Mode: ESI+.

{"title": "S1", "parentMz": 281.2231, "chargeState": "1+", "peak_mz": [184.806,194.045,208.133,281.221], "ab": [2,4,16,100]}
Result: Likely formula C16H28N2O2 ([M+H]+, ion C16H29N2O2+). Confidence 0.91. tR 164 s.
Assigned peaks: 208.133 = C12H18NO2+ (C4H11N lost); 281.221 = C16H29N2O2+ precursor

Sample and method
Organism: Homo sapiens
Mass spectrometer: maXis
Sample metadata: clinical group: healthy, caries free; dentition stage: Mixed; material: saliva; method: C18 reverse phase, ESI positive, maXis; extract: methanol-water (4:1)
Title: Children Saliva
Keywords: Saliva Childhood Caries Health
